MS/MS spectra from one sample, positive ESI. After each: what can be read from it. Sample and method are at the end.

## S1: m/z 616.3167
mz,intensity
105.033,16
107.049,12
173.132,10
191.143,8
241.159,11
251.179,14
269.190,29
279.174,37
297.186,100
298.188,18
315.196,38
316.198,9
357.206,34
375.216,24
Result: Fragments: 375.216 C22H31O5+, 357.206 C22H29O4+, 315.196 C20H27O3+, 297.186 C20H25O2+, 279.174 C20H23O+, 269.190 C19H25O+. Ion C33H46NO10+, likely [M+NH4]+ of C33H42O10; structure open. Elutes at 4.1 min.

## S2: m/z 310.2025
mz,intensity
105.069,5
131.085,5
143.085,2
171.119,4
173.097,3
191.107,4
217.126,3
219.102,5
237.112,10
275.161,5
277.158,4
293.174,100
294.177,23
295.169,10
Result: Fragment formulas: 293.174 C17H25O4+, 275.161 C17H23O3+, 237.112 C13H17O4+, 105.069 C8H9+. Ion C17H28NO4+, likely [M+NH4]+ of C17H24O4; structure open. Elutes at 3.7 min.

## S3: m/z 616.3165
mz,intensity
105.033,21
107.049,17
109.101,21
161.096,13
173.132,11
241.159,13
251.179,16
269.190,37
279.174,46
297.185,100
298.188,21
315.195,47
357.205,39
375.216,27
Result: Ion C33H46NO10+, likely [M+NH4]+ of C33H42O10; structure open. Elutes at 4.3 min.

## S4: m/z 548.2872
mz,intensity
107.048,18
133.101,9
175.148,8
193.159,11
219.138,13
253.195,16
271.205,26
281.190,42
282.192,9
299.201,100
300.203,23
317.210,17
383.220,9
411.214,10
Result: Assigned ions: 299.201 C20H27O2+, 281.190 C20H25O+, 271.205 C19H27O+. Ion C29H42NO9+, likely [M+NH4]+ of C29H38O9; structure open. Elutes at 4.1 min.

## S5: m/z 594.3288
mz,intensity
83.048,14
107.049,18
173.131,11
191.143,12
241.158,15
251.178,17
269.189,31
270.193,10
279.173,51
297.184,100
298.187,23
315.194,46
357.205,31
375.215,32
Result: Assigned ions: 375.215 C22H31O5+, 315.194 C20H27O3+, 297.184 C20H25O2+, 279.173 C20H23O+. Ion C31H48NO10+, likely [M+NH4]+ of C31H44O10; structure open. Elutes at 3.8 min.

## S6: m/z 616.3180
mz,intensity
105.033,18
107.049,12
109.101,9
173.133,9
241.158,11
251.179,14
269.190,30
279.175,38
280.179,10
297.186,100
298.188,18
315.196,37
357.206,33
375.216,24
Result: Fragment formulas: 357.206 C22H29O4+, 315.196 C20H27O3+, 297.186 C20H25O2+, 279.175 C20H23O+. Ion C33H46NO10+, likely [M+NH4]+ of C33H42O10; structure open. Elutes at 4.2 min.

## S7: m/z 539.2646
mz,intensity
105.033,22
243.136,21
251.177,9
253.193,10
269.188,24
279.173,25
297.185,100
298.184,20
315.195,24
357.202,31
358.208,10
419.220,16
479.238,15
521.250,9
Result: The ion is C31H39O8+. Elutes at 3.8 min.

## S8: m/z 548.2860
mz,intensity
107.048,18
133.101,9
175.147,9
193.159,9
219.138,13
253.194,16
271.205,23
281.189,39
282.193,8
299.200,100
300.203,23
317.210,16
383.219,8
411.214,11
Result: Fragment formulas: 317.210 C20H29O3+, 299.200 C20H27O2+, 281.189 C20H25O+, 271.205 C19H27O+, 253.194 C19H25+, 107.048 C7H7O+. Ion C29H42NO9+, likely [M+NH4]+ of C29H38O9; structure open. Elutes at 3.9 min.

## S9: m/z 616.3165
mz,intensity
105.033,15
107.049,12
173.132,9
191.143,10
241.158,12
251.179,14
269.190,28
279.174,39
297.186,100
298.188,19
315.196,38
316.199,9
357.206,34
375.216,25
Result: Assigned ions: 315.196 C20H27O3+, 297.186 C20H25O2+, 279.174 C20H23O+. Ion C33H46NO10+, likely [M+NH4]+ of C33H42O10; structure open. Elutes at 4.0 min.

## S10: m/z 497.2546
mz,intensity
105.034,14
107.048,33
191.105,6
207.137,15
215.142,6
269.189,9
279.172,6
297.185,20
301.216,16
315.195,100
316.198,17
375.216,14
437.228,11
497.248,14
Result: Fragments: 315.195 C20H27O3+, 301.216 C20H29O2+, 297.185 C20H25O2+, 207.137 C13H19O2+, 107.048 C7H7O+, 105.034 C7H5O+. The ion is C29H37O7+. Elutes at 4.1 min.

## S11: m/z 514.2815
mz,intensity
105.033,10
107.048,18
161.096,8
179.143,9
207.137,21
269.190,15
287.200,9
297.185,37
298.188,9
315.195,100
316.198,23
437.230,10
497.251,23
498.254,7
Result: Ion C29H40NO7+, likely [M+NH4]+ of C29H36O7; structure open. Elutes at 3.7 min.

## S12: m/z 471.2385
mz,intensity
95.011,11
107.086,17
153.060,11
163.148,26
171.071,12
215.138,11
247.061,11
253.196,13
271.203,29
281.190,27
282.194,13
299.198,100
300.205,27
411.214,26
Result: The ion is C27H35O7+. This ion alone may not settle the call. Elutes at 3.6 min.

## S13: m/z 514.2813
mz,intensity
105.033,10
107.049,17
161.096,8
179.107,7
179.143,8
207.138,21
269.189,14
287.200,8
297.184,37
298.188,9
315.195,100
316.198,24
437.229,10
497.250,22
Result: Fragment formulas: 497.250 C29H37O7+, 315.195 C20H27O3+, 297.184 C20H25O2+, 269.189 C19H25O+, 207.138 C13H19O2+, 107.049 C7H7O+. Ion C29H40NO7+, likely [M+NH4]+ of C29H36O7; structure open. Elutes at 3.6 min.

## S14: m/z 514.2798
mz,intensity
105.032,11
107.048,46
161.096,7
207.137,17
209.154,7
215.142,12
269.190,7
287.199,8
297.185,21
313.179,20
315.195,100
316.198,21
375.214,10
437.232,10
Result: Peaks explained: 315.195 C20H27O3+, 297.185 C20H25O2+, 107.048 C7H7O+. Ion C29H40NO7+, likely [M+NH4]+ of C29H36O7; structure open. Elutes at 4.1 min.

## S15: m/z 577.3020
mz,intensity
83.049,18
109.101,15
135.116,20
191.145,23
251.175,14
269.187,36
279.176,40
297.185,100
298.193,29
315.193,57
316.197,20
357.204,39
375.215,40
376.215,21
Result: Fragments: 375.215 C22H31O5+, 315.193 C20H27O3+, 297.185 C20H25O2+. The ion is C31H45O10+. Elutes at 3.9 min.

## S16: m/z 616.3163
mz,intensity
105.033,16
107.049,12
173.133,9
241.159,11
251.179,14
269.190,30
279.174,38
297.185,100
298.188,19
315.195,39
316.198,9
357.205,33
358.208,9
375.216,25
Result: Fragments: 375.216 C22H31O5+, 357.205 C22H29O4+, 315.195 C20H27O3+, 297.185 C20H25O2+, 279.174 C20H23O+, 269.190 C19H25O+. Ion C33H46NO10+, likely [M+NH4]+ of C33H42O10; structure open. Elutes at 4.0 min.

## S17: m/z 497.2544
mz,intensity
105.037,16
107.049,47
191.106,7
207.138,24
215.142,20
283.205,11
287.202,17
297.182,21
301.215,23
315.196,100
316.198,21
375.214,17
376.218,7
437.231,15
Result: Fragment formulas: 315.196 C20H27O3+, 107.049 C7H7O+. The ion is C29H37O7+. Elutes at 4.1 min.

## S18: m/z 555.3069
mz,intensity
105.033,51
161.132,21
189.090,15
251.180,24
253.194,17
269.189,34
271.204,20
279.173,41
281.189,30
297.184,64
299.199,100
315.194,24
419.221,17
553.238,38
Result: The ion is C31H43N2O7+. This ion alone may not settle the call. Elutes at 4.3 min.

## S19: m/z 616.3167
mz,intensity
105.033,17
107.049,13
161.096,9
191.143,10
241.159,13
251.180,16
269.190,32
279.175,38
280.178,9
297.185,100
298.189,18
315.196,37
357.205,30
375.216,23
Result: Fragment formulas: 315.196 C20H27O3+, 297.185 C20H25O2+, 279.175 C20H23O+. Ion C33H46NO10+, likely [M+NH4]+ of C33H42O10; structure open. Elutes at 4.1 min.

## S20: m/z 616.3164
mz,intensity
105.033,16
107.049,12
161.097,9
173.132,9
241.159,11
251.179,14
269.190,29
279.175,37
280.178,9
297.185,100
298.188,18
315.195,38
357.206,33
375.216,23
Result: Peaks explained: 315.195 C20H27O3+, 297.185 C20H25O2+. Ion C33H46NO10+, likely [M+NH4]+ of C33H42O10; structure open. Elutes at 4.0 min.

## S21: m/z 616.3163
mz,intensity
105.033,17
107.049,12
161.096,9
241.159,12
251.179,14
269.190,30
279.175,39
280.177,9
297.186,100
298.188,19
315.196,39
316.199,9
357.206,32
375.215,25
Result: Main product ions: 297.186 C20H25O2+, 279.175 C20H23O+. Ion C33H46NO10+, likely [M+NH4]+ of C33H42O10; structure open. Elutes at 4.0 min.

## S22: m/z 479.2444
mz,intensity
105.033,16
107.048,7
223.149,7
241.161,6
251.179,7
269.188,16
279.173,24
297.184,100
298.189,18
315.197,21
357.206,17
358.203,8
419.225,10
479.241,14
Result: The ion is C29H35O6+. Elutes at 4.2 min.

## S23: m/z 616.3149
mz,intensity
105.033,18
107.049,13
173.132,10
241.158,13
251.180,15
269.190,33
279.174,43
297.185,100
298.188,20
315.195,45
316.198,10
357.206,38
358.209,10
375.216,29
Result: Fragment formulas: 357.206 C22H29O4+, 315.195 C20H27O3+, 297.185 C20H25O2+, 279.174 C20H23O+. Ion C33H46NO10+, likely [M+NH4]+ of C33H42O10; structure open. Elutes at 3.8 min.

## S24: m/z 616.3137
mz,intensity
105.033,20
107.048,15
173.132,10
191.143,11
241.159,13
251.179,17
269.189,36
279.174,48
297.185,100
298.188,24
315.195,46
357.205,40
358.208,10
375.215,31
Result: Peaks explained: 297.185 C20H25O2+, 279.174 C20H23O+. Ion C33H46NO10+, likely [M+NH4]+ of C33H42O10; structure open. Elutes at 3.8 min.

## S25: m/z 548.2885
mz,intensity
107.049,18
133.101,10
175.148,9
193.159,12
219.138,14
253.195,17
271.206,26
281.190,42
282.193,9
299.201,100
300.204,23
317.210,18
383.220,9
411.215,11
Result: Assigned ions: 317.210 C20H29O3+, 299.201 C20H27O2+, 281.190 C20H25O+, 271.206 C19H27O+, 253.195 C19H25+, 107.049 C7H7O+. Ion C29H42NO9+, likely [M+NH4]+ of C29H38O9; structure open. Class: Prenol lipids. Elutes at 4.3 min.

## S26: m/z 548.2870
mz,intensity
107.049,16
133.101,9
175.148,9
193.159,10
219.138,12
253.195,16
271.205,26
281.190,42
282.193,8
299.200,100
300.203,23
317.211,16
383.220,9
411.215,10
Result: Fragments: 317.211 C20H29O3+, 299.200 C20H27O2+, 281.190 C20H25O+, 271.205 C19H27O+, 253.195 C19H25+, 107.049 C7H7O+. Ion C29H42NO9+, likely [M+NH4]+ of C29H38O9; structure open. Elutes at 4.2 min.

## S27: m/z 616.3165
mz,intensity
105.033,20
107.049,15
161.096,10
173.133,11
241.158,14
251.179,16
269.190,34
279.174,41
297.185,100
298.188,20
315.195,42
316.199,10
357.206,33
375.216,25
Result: Assigned ions: 315.195 C20H27O3+, 297.185 C20H25O2+. Ion C33H46NO10+, likely [M+NH4]+ of C33H42O10; structure open. Elutes at 4.0 min.

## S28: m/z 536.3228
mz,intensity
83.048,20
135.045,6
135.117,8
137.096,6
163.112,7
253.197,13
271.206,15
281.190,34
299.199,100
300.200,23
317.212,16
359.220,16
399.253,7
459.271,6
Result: Peaks explained: 299.199 C20H27O2+, 281.190 C20H25O+. Ion C29H46NO8+, likely [M+NH4]+ of C29H42O8; structure open. Elutes at 4.3 min.

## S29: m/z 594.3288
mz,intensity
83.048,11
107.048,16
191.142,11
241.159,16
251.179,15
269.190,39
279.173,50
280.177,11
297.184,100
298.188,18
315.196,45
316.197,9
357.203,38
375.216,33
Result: Main product ions: 297.184 C20H25O2+, 279.173 C20H23O+. Ion C31H48NO10+, likely [M+NH4]+ of C31H44O10; structure open. Elutes at 3.8 min.

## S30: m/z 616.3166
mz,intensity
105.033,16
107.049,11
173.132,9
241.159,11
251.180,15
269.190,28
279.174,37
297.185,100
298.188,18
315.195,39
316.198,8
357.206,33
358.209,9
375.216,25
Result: Fragments: 315.195 C20H27O3+, 297.185 C20H25O2+. Ion C33H46NO10+, likely [M+NH4]+ of C33H42O10; structure open. Elutes at 4.0 min.

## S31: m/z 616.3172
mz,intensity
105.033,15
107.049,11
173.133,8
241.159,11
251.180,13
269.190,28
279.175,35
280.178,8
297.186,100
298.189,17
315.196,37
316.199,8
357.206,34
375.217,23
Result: Fragment formulas: 315.196 C20H27O3+, 297.186 C20H25O2+, 279.175 C20H23O+. Ion C33H46NO10+, likely [M+NH4]+ of C33H42O10; structure open. Elutes at 4.1 min.

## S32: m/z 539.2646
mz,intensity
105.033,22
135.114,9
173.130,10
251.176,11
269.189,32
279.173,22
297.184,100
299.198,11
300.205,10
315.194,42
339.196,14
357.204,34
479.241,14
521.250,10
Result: Assigned ions: 315.194 C20H27O3+, 297.184 C20H25O2+. The ion is C31H39O8+. Elutes at 4.1 min.

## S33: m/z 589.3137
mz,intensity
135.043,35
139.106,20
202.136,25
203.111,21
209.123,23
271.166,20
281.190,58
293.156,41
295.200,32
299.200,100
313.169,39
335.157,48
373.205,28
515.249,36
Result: The ion is C31H45N2O9+. This ion alone may not settle the call. Elutes at 4.2 min.

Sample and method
Organism: Euphorbia weberbaueri
Instrument: Maxis II q-TOF
Preparation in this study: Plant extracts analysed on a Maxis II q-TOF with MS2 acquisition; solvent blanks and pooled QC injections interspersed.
Title: Various plant parts
Tags: Euphorbia, LC-MS
